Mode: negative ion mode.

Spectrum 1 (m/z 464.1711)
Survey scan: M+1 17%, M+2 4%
Strong (50-100%): [143.0458 [C5H7N2O3-]	128.0350 [C5H6NO3-]]
Medium (15-50%): [464.1700 [C18H30N3O9S- precursor]	302.3059	272.0898 [C12H16O7-•]	254.0778 [C10H12N3O5-]	210.0889 [C9H12N3O3-]	191.0742 [C8H15O3S-]	146.0457 [C5H8NO4-]	99.0561 [C4H7N2O-]	74.0245 [C2H4NO2-]]
Weak (0-15%): [117.8815]
-> C18H30N3O9S-; most likely C18H31N3O9S as [M-H]-. No structure assigned. Likely class: Carboxylic acids and derivatives. Confidence 0.94. RT = 5.6 min Energy setting: 35.

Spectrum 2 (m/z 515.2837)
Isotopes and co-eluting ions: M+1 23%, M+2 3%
Strong (50-100%): [471.2571 [C20H35N6O7- (loss of C2H4O)]	174.9559	145.0615 [C5H9N2O3-]	130.0619 [C4H8N3O2-]]
Medium (15-50%): [515.2833 [C22H39N6O8- precursor]	313.2244 [C15H29N4O3-]	182.1301 [C9H16N3O-]	127.0506 [C5H7N2O2-]	113.0354 [C4H5N2O2-]]
Weak (0-15%): [372.8698	307.3262	244.1301 [C10H18N3O4-]	242.9430	143.0622 [C9H7N2-]	73.0405 [C2H5N2O-]	66.0879	61.0237]
-> C22H39N6O8-; most likely C22H40N6O8 as [M-H]-. No structure assigned. Likely class: Carboxylic acids and derivatives. Confidence 0.96. RT = 6.0 min Energy setting: 35.

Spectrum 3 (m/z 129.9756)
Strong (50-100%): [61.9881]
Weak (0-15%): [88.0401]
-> No annotation. RT = 6.6 min Energy setting: 35.

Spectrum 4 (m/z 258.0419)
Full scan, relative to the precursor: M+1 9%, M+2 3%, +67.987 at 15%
Strong (50-100%): [190.0542 [C7H12NO3S- (loss of CHNaO2)]	167.9183	151.9231	142.0508 [C6H8NO3-]	61.9881]
Medium (15-50%): [148.0434 [C5H10NO2S-]	142.8912	102.9485	101.9517	84.0452 [C4H6NO-]	66.0962]
-> The ion is C8H13NNaO5S-. Another ion of the same compound would help confirm this. Confidence 0.96. RT = 5.7 min Energy setting: 35.

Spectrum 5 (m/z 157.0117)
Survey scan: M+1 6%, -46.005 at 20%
Strong (50-100%): [89.0241 [C3H5O3- (loss of CHNaO2)]]
Medium (15-50%): [149.9957	149.9867	149.9790]
Weak (0-15%): [150.0028	149.9707	149.9632]
-> The ion is C4H6NaO5-. Another ion of the same compound would help confirm this. Confidence 0.97. RT = 6.3 min Energy setting: 35.

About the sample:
Source: Homo sapiens
Instrument: Thermo Fusion Tribrid Orbitrap
Preparation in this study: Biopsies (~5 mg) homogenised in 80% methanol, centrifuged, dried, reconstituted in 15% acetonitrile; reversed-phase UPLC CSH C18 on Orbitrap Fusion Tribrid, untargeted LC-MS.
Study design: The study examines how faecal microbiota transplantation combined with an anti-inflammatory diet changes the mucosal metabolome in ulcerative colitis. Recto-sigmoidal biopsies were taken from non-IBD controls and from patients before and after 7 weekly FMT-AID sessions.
Clinical group: ulcerative colitis
Treatment: after FMT-AID
Material: colon biopsy
This injection: chromatography: Reversed phase; ACQUITY UPLC CSH C18 (100 x 1 mm, 1.7 um)
Data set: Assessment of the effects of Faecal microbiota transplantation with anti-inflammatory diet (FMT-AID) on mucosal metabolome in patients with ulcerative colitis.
